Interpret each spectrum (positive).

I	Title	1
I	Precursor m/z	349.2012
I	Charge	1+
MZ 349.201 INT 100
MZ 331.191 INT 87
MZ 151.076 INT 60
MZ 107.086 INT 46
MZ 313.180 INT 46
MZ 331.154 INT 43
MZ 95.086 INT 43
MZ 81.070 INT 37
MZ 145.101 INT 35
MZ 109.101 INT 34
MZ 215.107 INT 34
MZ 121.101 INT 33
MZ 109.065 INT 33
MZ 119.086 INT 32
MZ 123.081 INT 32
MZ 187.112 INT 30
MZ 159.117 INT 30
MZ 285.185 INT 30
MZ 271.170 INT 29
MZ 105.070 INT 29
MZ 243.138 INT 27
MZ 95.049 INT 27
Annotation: Likely formula C20H28O5 ([M+H]+, ion C20H29O5+). Confidence 0.88. It comes off at 7.6 min.
Peaks: m/z 349.201 C20H29O5+ precursor; m/z 331.191 C20H27O4+ (loss of H2O); m/z 313.180 C20H25O3+ (loss of 2 H2O); m/z 285.185 C19H25O2+ (loss of CH2O2 + H2O); m/z 271.170 C18H23O2+ (loss of C2H6O3); m/z 243.138 C16H19O2+; m/z 215.107 C14H15O2+; m/z 187.112 C13H15O+; m/z 159.117 C12H15+; m/z 151.076 C9H11O2+; m/z 145.101 C11H13+; m/z 123.081 C8H11O+; m/z 121.101 C9H13+; m/z 119.086 C9H11+; m/z 109.101 C8H13+; m/z 109.065 C7H9O+; m/z 107.086 C8H11+; m/z 105.070 C8H9+; m/z 95.086 C7H11+; m/z 95.049 C6H7O+; m/z 81.070 C6H9+

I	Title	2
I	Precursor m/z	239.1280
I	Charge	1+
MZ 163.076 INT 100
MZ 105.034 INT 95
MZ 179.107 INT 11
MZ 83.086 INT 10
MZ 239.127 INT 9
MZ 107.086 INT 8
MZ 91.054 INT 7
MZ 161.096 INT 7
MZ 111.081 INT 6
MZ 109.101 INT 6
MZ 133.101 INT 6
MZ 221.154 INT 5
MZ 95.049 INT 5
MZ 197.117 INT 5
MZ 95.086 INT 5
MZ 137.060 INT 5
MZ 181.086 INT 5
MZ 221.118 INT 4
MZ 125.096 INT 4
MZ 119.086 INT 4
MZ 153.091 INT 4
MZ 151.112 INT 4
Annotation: Likely formula C13H18O4 ([M+H]+, ion C13H19O4+). Class: Benzene and substituted derivatives. Confidence 0.98. It comes off at 7.6 min.
Peaks: m/z 239.127 C13H19O4+ precursor; m/z 221.118 C13H17O3+ (loss of H2O); m/z 197.117 C11H17O3+ (loss of C2H2O); m/z 181.086 C10H13O3+ (loss of C3H6O); m/z 179.107 C11H15O2+ (loss of C2H4O2); m/z 163.076 C10H11O2+ (loss of C3H8O2); m/z 161.096 C11H13O+ (loss of C2H6O3); m/z 137.060 C8H9O2+; m/z 133.101 C10H13+; m/z 125.096 C8H13O+; m/z 111.081 C7H11O+; m/z 109.101 C8H13+; m/z 107.086 C8H11+; m/z 105.034 C7H5O+; m/z 95.086 C7H11+; m/z 95.049 C6H7O+; m/z 91.054 C7H7+; m/z 83.086 C6H11+

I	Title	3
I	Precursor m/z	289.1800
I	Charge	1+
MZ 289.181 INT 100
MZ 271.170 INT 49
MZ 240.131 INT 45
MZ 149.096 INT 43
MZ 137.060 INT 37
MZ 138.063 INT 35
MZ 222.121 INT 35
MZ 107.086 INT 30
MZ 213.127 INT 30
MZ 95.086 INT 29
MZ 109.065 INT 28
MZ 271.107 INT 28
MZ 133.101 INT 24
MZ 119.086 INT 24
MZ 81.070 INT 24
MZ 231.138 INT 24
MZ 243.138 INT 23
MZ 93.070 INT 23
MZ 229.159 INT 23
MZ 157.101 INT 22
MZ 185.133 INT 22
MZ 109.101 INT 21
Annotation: Composition C18H25O3+; not identified further. Confidence 1.00. It comes off at 7.7 min.
Peaks: m/z 289.181 C18H25O3+ precursor; m/z 271.170 C18H23O2+ (loss of H2O); m/z 243.138 C16H19O2+ (loss of C2H6O); m/z 231.138 C15H19O2+ (loss of C3H6O); m/z 229.159 C16H21O+ (loss of C2H4O2); m/z 213.127 C15H17O+ (loss of C3H8O2); m/z 185.133 C14H17+; m/z 157.101 C12H13+; m/z 149.096 C10H13O+; m/z 137.060 C8H9O2+; m/z 133.101 C10H13+; m/z 119.086 C9H11+; m/z 109.101 C8H13+; m/z 109.065 C7H9O+; m/z 107.086 C8H11+; m/z 95.086 C7H11+; m/z 93.070 C7H9+; m/z 81.070 C6H9+

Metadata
Source given for the study: environmental samples
Instrument: Q Exactive
Preparation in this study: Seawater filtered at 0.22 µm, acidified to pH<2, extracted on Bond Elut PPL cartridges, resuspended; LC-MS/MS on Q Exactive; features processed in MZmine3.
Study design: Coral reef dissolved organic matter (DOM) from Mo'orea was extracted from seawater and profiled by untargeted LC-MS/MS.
Material: seawater DOM (PPL extract)
Setting: coral reef, Mo'orea
Method: Q Exactive LC-MS/MS, PPL extract
Project: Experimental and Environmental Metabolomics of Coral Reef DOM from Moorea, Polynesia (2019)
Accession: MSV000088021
